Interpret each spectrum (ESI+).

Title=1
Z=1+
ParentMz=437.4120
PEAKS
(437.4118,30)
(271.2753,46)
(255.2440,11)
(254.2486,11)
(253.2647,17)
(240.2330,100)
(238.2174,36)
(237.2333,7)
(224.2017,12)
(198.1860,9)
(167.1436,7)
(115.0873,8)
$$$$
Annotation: Ion formula probably C27H53N2O2+. Observed at 8.3 min.
Fragment ions: 115.0873 C5H11N2O+; 167.1436 C11H19O+; 198.1860 C12H24NO+; 224.2017 C14H26NO+; 237.2333 C15H29N2+; 238.2174 C15H28NO+ loss of C12H25NO; 240.2330 C15H30NO+ loss of C12H23NO; 253.2647 C16H33N2+ loss of C11H20O2; 254.2486 C16H32NO+ loss of C11H21NO; 255.2440 C15H31N2O+ loss of C12H22O; 271.2753 C16H35N2O+ loss of C11H18O; 437.4118 C27H53N2O2+ (precursor)

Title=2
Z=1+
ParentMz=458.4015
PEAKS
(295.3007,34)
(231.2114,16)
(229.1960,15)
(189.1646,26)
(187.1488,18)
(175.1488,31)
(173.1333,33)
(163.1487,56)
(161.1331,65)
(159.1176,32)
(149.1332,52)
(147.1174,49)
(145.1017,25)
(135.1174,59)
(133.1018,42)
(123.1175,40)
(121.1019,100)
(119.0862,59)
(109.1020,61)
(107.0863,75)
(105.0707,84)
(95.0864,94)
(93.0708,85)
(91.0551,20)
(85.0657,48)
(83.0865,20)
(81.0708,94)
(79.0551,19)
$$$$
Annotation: C30H52NO2+; most likely C30H48O2 as [M+NH4]+. No structure assigned. Likely class: Prenol lipids. Observed at 8.3 min.
Fragment ions: 79.0551 C6H7+; 81.0708 C6H9+; 83.0865 C6H11+; 85.0657 C5H9O+; 91.0551 C7H7+; 93.0708 C7H9+; 95.0864 C7H11+; 105.0707 C8H9+; 107.0863 C8H11+; 109.1020 C8H13+; 119.0862 C9H11+; 121.1019 C9H13+; 123.1175 C9H15+; 133.1018 C10H13+; 135.1174 C10H15+; 145.1017 C11H13+; 147.1174 C11H15+; 149.1332 C11H17+; 159.1176 C12H15+; 161.1331 C12H17+; 163.1487 C12H19+; 173.1333 C13H17+; 175.1488 C13H19+; 187.1488 C14H19+; 189.1646 C14H21+; 229.1960 C17H25+; 231.2114 C17H27+; 295.3007 C20H39O+ loss of C10H13NO

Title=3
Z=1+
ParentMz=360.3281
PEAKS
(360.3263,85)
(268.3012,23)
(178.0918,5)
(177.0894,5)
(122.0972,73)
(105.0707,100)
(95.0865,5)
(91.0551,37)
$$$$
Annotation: C24H42NO+; most likely C24H41NO as [M+H]+. No structure assigned. Likely class: Fatty Acyls. Observed at 8.3 min.
Fragment ions: 91.0551 C7H7+; 95.0865 C7H11+; 105.0707 C8H9+; 122.0972 C8H12N+; 268.3012 C18H38N+ loss of C6H4O; 360.3263 C24H42NO+ (precursor)
Structure candidates for C24H41NO [M+H]+, most likely first: C16 0 N-Acyl 2-phenylethylamine, CCCCCCCCCCCCCCCC(=O)NCCc1ccccc1, p=30%; none of these, p=70%

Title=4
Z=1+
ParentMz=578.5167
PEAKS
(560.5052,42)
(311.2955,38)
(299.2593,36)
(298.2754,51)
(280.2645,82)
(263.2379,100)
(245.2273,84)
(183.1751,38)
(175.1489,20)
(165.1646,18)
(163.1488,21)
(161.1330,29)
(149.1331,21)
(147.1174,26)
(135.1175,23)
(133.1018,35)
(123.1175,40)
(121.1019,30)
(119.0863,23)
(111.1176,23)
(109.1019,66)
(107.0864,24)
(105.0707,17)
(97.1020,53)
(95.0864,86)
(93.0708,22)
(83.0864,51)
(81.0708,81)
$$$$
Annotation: Ion formula probably C36H68NO4+. Observed at 8.3 min.
Fragment ions: 81.0708 C6H9+; 83.0864 C6H11+; 93.0708 C7H9+; 95.0864 C7H11+; 97.1020 C7H13+; 105.0707 C8H9+; 107.0864 C8H11+; 109.1019 C8H13+; 111.1176 C8H15+; 119.0863 C9H11+; 121.1019 C9H13+; 123.1175 C9H15+; 133.1018 C10H13+; 135.1175 C10H15+; 147.1174 C11H15+; 149.1331 C11H17+; 161.1330 C12H17+; 163.1488 C12H19+; 165.1646 C12H21+; 175.1489 C13H19+; 183.1751 C12H23O+; 245.2273 C18H29+; 263.2379 C18H31O+; 280.2645 C18H34NO+; 298.2754 C18H36NO2+; 299.2593 C18H35O3+; 311.2955 C20H39O2+; 560.5052 C36H66NO3+ loss of H2O

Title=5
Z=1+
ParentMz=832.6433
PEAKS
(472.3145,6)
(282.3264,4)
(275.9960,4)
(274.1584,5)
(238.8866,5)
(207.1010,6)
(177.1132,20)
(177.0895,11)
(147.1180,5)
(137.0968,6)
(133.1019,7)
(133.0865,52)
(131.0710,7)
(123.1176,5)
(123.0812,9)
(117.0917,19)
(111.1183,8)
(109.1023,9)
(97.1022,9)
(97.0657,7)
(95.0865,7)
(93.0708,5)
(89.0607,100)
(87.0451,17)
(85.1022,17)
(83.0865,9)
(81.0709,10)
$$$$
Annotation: C42H90NO14+; most likely C42H86O14 as [M+NH4]+. No structure assigned. Likely class: Organooxygen compounds. Observed at 8.3 min.
Fragment ions: 81.0709 C6H9+; 83.0865 C6H11+; 85.1022 C6H13+; 87.0451 C4H7O2+; 89.0607 C4H9O2+; 93.0708 C7H9+; 95.0865 C7H11+; 97.0657 C6H9O+; 97.1022 C7H13+; 109.1023 C8H13+; 111.1183 C8H15+; 117.0917 C6H13O2+; 123.0812 C8H11O+; 123.1176 C9H15+; 131.0710 C6H11O3+; 133.0865 C6H13O3+; 133.1019 C10H13+; 137.0968 C9H13O+; 147.1180 C11H15+; 177.1132 C8H17O4+; 472.3145 C21H46NO10+
Structure candidates for C42H86O14 [M+NH4]+, most likely first: CCCCCCCCCCCCCCCCOCCOCCOCCOCCOCCOCCOCCOCCOCCOCCOCCOCCOCCO, p=30%; none of these, p=70%

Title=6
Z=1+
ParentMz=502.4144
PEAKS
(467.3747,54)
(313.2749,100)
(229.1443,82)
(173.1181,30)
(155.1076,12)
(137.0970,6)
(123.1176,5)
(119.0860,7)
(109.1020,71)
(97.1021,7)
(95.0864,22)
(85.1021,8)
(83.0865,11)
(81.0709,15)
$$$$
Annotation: Ion formula probably C28H56NO6+. Observed at 8.3 min.
Fragment ions: 81.0709 C6H9+; 83.0865 C6H11+; 85.1021 C6H13+; 95.0864 C7H11+; 97.1021 C7H13+; 109.1020 C8H13+; 119.0860 C9H11+; 123.1176 C9H15+; 137.0970 C9H13O+; 155.1076 C9H15O2+; 173.1181 C9H17O3+; 229.1443 C12H21O4+; 313.2749 C19H37O3+ loss of C9H19NO3; 467.3747 C28H51O5+ loss of H2O + NH3

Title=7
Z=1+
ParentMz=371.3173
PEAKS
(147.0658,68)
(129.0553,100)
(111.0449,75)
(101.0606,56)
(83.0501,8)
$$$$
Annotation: [M+H]+, C22H42O4, CCCCC(CC)COC(=O)CCCCC(=O)OCC(CC)CCCC, Di(2-ethylhexyl) adipate [level 2]. Class: Lipids and lipid-like molecules > Fatty Acyls. Observed at 8.4 min.
Fragment ions: 83.0501 C5H7O+; 101.0606 C5H9O2+; 111.0449 C6H7O2+; 129.0553 C6H9O3+; 147.0658 C6H11O4+

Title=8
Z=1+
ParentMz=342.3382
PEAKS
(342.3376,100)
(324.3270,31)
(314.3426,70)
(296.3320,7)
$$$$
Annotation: C21H44NO2+; most likely C21H43NO2 as [M+H]+. No structure assigned. Observed at 8.4 min.
Fragment ions: 296.3320 C20H42N+ loss of CH2O2; 314.3426 C20H44NO+ loss of CO; 324.3270 C21H42NO+ loss of H2O; 342.3376 C21H44NO2+ (precursor)

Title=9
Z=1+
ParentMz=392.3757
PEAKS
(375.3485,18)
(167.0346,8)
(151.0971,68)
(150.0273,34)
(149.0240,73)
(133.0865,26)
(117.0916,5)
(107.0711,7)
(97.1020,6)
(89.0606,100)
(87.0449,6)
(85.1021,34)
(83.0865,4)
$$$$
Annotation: C22H50NO4+; most likely C22H46O4 as [M+NH4]+. No structure assigned. Observed at 8.4 min.
Fragment ions: 83.0865 C6H11+; 85.1021 C6H13+; 87.0449 C4H7O2+; 97.1020 C7H13+; 107.0711 C4H11O3+; 117.0916 C6H13O2+; 151.0971 C6H15O4+; 375.3485 C22H47O4+ loss of NH3
Structure candidates for C22H46O4 [M+NH4]+, most likely first: 2-[2-(2-hexadecoxyethoxy)ethoxy]ethanol, CCCCCCCCCCCCCCCCOCCOCCOCCO, p=52%; 2-[2-[2-(2-hexyldecoxy)ethoxy]ethoxy]ethanol, CCCCCCCCC(CCCCCC)COCCOCCOCCO, p=4%; CC(C)CCCCCCCCCCCCCOCCOCCOCCO (in silico), p=3%; none of these, p=41%

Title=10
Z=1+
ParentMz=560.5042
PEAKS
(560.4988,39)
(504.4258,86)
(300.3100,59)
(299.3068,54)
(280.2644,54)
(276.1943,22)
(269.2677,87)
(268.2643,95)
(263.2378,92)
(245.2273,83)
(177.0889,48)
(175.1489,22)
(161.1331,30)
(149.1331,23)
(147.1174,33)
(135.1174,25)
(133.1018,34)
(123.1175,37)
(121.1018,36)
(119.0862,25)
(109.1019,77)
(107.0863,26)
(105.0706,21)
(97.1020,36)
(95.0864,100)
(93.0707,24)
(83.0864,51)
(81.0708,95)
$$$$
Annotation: Composition C36H66NO3+; not identified further. Observed at 8.4 min.
Fragment ions: 81.0708 C6H9+; 83.0864 C6H11+; 93.0707 C7H9+; 95.0864 C7H11+; 97.1020 C7H13+; 105.0706 C8H9+; 107.0863 C8H11+; 109.1019 C8H13+; 119.0862 C9H11+; 121.1018 C9H13+; 123.1175 C9H15+; 133.1018 C10H13+; 135.1174 C10H15+; 147.1174 C11H15+; 149.1331 C11H17+; 161.1331 C12H17+; 175.1489 C13H19+; 245.2273 C18H29+; 263.2378 C18H31O+; 268.2643 C17H34NO+; 280.2644 C18H34NO+

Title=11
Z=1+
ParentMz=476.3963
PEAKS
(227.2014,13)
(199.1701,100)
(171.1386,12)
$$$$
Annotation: Ion formula probably C26H54NO6+. Observed at 8.4 min.
Fragment ions: 171.1386 C10H19O2+; 199.1701 C12H23O2+; 227.2014 C14H27O2+

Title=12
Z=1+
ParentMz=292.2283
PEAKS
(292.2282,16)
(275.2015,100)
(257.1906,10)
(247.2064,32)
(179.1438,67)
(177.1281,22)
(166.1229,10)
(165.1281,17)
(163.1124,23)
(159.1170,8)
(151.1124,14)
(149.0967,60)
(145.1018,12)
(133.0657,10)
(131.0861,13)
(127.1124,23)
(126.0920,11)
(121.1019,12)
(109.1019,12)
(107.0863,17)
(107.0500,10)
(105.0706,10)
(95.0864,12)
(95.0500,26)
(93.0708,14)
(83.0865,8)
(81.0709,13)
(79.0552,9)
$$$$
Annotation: Composition C18H30NO2+; not identified further. Observed at 8.4 min.
Fragment ions: 79.0552 C6H7+; 81.0709 C6H9+; 83.0865 C6H11+; 93.0708 C7H9+ loss of C11H21NO2; 95.0500 C6H7O+ loss of C12H23NO; 95.0864 C7H11+ loss of C11H19NO2; 105.0706 C8H9+ loss of C10H21NO2; 107.0500 C7H7O+ loss of C11H23NO; 107.0863 C8H11+ loss of C10H19NO2; 109.1019 C8H13+ loss of C10H17NO2; 121.1019 C9H13+ loss of C9H17NO2; 126.0920 C7H12NO+ loss of C11H18O; 127.1124 C8H15O+ loss of C10H15NO; 131.0861 C10H11+ loss of C8H19NO2; 133.0657 C9H9O+ loss of C9H21NO; 145.1018 C11H13+ loss of C7H17NO2; 149.0967 C10H13O+ loss of C8H17NO; 151.1124 C10H15O+ loss of C8H15NO; 159.1170 C12H15+ loss of C6H15NO2; 163.1124 C11H15O+ loss of C7H15NO; 165.1281 C11H17O+ loss of C7H13NO; 166.1229 C10H16NO+ loss of C8H14O; 177.1281 C12H17O+ loss of C6H13NO; 179.1438 C12H19O+ loss of C6H11NO; 247.2064 C17H27O+ loss of CH3NO; 257.1906 C18H25O+ loss of H2O + NH3; 275.2015 C18H27O2+ loss of NH3; 292.2282 C18H30NO2+ (precursor)

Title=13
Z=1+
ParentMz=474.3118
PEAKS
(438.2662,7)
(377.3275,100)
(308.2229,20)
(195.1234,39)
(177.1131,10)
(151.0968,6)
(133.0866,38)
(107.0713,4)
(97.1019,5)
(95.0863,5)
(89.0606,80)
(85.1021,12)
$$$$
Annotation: Composition C21H48NO8S+; not identified further. Likely class: Organic sulfuric acids and derivatives. Observed at 8.4 min.
Fragment ions: 85.1021 C6H13+; 89.0606 C4H9O2+; 95.0863 C7H11+; 97.1019 C7H13+; 107.0713 C4H11O3+; 133.0866 C6H13O3+; 151.0968 C6H15O4+; 177.1131 C8H17O4+; 195.1234 C8H19O5+; 308.2229 C18H30NO3+ loss of C3H18O5S; 377.3275 C21H45O5+ loss of H3NO3S

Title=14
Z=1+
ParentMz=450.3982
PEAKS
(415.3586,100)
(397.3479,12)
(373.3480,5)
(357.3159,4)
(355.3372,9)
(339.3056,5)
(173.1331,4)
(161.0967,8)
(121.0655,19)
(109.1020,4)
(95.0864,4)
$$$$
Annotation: C28H52NO3+; most likely C28H48O3 as [M+NH4]+. No structure assigned. Observed at 8.4 min.
Fragment ions: 95.0864 C7H11+; 109.1020 C8H13+; 121.0655 C8H9O+; 161.0967 C11H13O+; 173.1331 C13H17+; 339.3056 C25H39+ loss of C3H13NO3; 355.3372 C26H43+ loss of C2H9NO3; 357.3159 C25H41O+ loss of C3H11NO2; 373.3480 C26H45O+ loss of C2H7NO2; 397.3479 C28H45O+ loss of 2 H2O + NH3; 415.3586 C28H47O2+ loss of H2O + NH3

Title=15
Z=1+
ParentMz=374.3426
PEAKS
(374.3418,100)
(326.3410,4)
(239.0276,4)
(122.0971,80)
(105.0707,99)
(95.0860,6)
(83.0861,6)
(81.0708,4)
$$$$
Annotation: C25H44NO+; most likely C25H43NO as [M+H]+. No structure assigned. Likely class: Fatty Acyls. Observed at 8.5 min.
Fragment ions: 81.0708 C6H9+; 83.0861 C6H11+; 95.0860 C7H11+; 105.0707 C8H9+; 122.0971 C8H12N+; 374.3418 C25H44NO+ (precursor)

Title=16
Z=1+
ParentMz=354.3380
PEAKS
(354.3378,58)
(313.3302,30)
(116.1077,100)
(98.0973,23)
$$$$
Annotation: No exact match. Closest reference: Palmitoylethanolamide, CCCCCCCCCCCCCCCC(=O)NCCO ([M+H]+ 300.2897), shifted by +54.0470 (+C4H6). Formula C22H43NO2, [M+H]+. Treat the relationship as a lead only. Observed at 8.5 min.
Fragment ions: 98.0973 C6H12N+; 116.1077 C6H14NO+; 354.3378 C22H44NO2+ (precursor)

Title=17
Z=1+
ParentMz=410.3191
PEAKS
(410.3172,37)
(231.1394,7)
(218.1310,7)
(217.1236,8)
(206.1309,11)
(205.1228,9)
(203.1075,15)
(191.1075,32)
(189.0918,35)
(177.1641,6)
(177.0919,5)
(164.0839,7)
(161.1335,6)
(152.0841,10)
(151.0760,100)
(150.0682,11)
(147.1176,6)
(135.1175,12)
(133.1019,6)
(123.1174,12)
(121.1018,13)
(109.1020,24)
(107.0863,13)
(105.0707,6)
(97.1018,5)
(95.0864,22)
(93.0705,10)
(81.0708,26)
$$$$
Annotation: The ion is best explained as C28H42O2+. Observed at 8.5 min.
Fragment ions: 81.0708 C6H9+; 93.0705 C7H9+; 95.0864 C7H11+; 97.1018 C7H13+; 105.0707 C8H9+; 107.0863 C8H11+; 109.1020 C8H13+; 121.1018 C9H13+; 123.1174 C9H15+; 133.1019 C10H13+; 135.1175 C10H15+; 147.1176 C11H15+; 150.0682 C9H10O2+•; 151.0760 C9H11O2+; 152.0841 C9H12O2+•; 161.1335 C12H17+; 177.0919 C11H13O2+; 177.1641 C13H21+; 189.0918 C12H13O2+; 191.1075 C12H15O2+; 203.1075 C13H15O2+; 205.1228 C13H17O2+; 206.1309 C13H18O2+•; 217.1236 C14H17O2+ loss of C14H25; 231.1394 C15H19O2+ loss of C13H23; 410.3172 C28H42O2+ (precursor)

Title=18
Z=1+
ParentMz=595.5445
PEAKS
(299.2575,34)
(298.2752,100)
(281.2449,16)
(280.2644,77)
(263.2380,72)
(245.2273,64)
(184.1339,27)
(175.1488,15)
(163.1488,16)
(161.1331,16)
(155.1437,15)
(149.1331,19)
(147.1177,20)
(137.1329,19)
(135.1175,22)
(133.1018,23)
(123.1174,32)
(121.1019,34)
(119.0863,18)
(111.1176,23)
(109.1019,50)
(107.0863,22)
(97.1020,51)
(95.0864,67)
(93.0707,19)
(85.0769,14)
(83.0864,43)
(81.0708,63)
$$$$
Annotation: Composition C36H71N2O4+; not identified further. Observed at 8.5 min.
Fragment ions: 81.0708 C6H9+; 83.0864 C6H11+; 85.0769 C4H9N2+; 93.0707 C7H9+; 95.0864 C7H11+; 97.1020 C7H13+; 107.0863 C8H11+; 109.1019 C8H13+; 111.1176 C8H15+; 119.0863 C9H11+; 121.1019 C9H13+; 123.1174 C9H15+; 133.1018 C10H13+; 135.1175 C10H15+; 137.1329 C10H17+; 147.1177 C11H15+; 149.1331 C11H17+; 155.1437 C10H19O+; 161.1331 C12H17+; 163.1488 C12H19+; 175.1488 C13H19+; 184.1339 C10H18NO2+; 245.2273 C18H29+; 263.2380 C18H31O+; 280.2644 C18H34NO+; 298.2752 C18H36NO2+

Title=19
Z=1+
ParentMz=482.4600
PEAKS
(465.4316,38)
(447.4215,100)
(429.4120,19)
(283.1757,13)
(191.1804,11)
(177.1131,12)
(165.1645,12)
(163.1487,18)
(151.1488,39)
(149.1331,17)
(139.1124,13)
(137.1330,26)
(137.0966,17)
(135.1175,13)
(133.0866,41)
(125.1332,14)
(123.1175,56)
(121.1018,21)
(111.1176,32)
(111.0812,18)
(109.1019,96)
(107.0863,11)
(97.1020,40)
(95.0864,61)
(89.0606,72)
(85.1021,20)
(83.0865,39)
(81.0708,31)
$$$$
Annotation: C30H60NO3+; most likely C30H56O3 as [M+NH4]+. No structure assigned. Observed at 8.5 min.
Fragment ions: 81.0708 C6H9+; 83.0865 C6H11+; 85.1021 C6H13+; 95.0864 C7H11+; 97.1020 C7H13+; 107.0863 C8H11+; 109.1019 C8H13+; 111.0812 C7H11O+; 111.1176 C8H15+; 121.1018 C9H13+; 123.1175 C9H15+; 125.1332 C9H17+; 135.1175 C10H15+; 137.0966 C9H13O+; 137.1330 C10H17+; 139.1124 C9H15O+; 149.1331 C11H17+; 151.1488 C11H19+; 163.1487 C12H19+; 165.1645 C12H21+; 191.1804 C14H23+; 429.4120 C30H53O+ loss of 2 H2O + NH3; 447.4215 C30H55O2+ loss of H2O + NH3; 465.4316 C30H57O3+ loss of NH3

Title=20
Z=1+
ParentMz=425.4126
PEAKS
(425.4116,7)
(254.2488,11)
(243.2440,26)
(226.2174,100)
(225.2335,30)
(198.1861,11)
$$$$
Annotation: C26H53N2O2+; most likely C26H52N2O2 as [M+H]+. No structure assigned. Likely class: Fatty Acyls. Observed at 8.5 min.
Fragment ions: 198.1861 C12H24NO+; 225.2335 C14H29N2+; 226.2174 C14H28NO+ loss of C12H25NO; 243.2440 C14H31N2O+ loss of C12H22O; 254.2488 C16H32NO+ loss of C10H21NO; 425.4116 C26H53N2O2+ (precursor)
Structure candidates for C26H52N2O2 [M+H]+, most likely first: N-[2-(dodecanoylamino)ethyl]dodecanamide, CCCCCCCCCCCC(=O)NCCNC(=O)CCCCCCCCCCC, p=48%; 14-(dodecanoylamino)tetradecanamide, CCCCCCCCCCCC(=O)NCCCCCCCCCCCCCC(N)=O, p=3%; none of these, p=49%

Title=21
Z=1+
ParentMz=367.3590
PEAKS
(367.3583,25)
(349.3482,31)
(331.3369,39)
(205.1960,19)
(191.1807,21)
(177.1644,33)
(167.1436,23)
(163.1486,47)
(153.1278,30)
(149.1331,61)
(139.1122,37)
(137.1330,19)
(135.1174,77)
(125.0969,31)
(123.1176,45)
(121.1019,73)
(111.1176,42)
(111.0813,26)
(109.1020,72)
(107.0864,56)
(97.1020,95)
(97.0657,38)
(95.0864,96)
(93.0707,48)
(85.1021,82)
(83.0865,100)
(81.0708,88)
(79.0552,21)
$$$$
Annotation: Composition C24H47O2+; not identified further. Likely class: Fatty Acyls. Observed at 8.6 min.
Fragment ions: 79.0552 C6H7+; 81.0708 C6H9+; 83.0865 C6H11+; 85.1021 C6H13+; 93.0707 C7H9+; 95.0864 C7H11+; 97.0657 C6H9O+; 97.1020 C7H13+; 107.0864 C8H11+; 109.1020 C8H13+; 111.0813 C7H11O+; 111.1176 C8H15+; 121.1019 C9H13+; 123.1176 C9H15+; 125.0969 C8H13O+; 135.1174 C10H15+; 137.1330 C10H17+; 139.1122 C9H15O+; 149.1331 C11H17+; 153.1278 C10H17O+; 163.1486 C12H19+; 167.1436 C11H19O+; 177.1644 C13H21+ loss of C11H26O2; 191.1807 C14H23+ loss of C10H24O2; 331.3369 C24H43+ loss of 2 H2O; 349.3482 C24H45O+ loss of H2O; 367.3583 C24H47O2+ (precursor)

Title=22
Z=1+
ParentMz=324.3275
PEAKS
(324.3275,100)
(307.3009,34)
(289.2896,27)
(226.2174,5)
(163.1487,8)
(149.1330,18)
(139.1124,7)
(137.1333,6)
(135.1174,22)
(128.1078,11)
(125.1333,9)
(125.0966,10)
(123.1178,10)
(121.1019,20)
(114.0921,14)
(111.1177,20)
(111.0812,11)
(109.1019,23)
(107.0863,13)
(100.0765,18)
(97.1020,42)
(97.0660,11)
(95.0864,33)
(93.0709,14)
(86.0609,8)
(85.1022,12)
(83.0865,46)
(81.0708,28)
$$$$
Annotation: Composition C21H42NO+; not identified further. Likely class: Fatty Acyls. Observed at 8.6 min.
Fragment ions: 81.0708 C6H9+; 83.0865 C6H11+; 85.1022 C6H13+; 86.0609 C4H8NO+; 93.0709 C7H9+; 95.0864 C7H11+; 97.0660 C6H9O+; 97.1020 C7H13+; 100.0765 C5H10NO+; 107.0863 C8H11+; 109.1019 C8H13+; 111.0812 C7H11O+; 111.1177 C8H15+; 114.0921 C6H12NO+; 121.1019 C9H13+; 123.1178 C9H15+; 125.0966 C8H13O+ loss of C13H29N; 125.1333 C9H17+ loss of C12H25NO; 128.1078 C7H14NO+ loss of C14H28; 135.1174 C10H15+ loss of C11H27NO; 137.1333 C10H17+ loss of C11H25NO; 139.1124 C9H15O+ loss of C12H27N; 149.1330 C11H17+ loss of C10H25NO; 163.1487 C12H19+ loss of C9H23NO; 226.2174 C14H28NO+ loss of C7H14; 289.2896 C21H37+ loss of H2O + NH3; 307.3009 C21H39O+ loss of NH3; 324.3275 C21H42NO+ (precursor)

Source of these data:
Listed for the study as a whole: Epicoccum, Bacillus
Acquired on: Q Exactive
Preparation in this study: Crude extracts of 1 L cultures grown for 1 week; analysed on a Q Exactive mass spectrometer.
Study design: Crude extracts of fungal and bacterial strains isolated from citrus trees under high citrus greening (HLB) pressure were profiled by LC-MS. All strains inhibited Liberibacter crescens in vitro. The design has no replicated comparison groups.
Time: 1 week
Material: crude extract of culture
Study: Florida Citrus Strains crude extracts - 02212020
Keywords: citrus
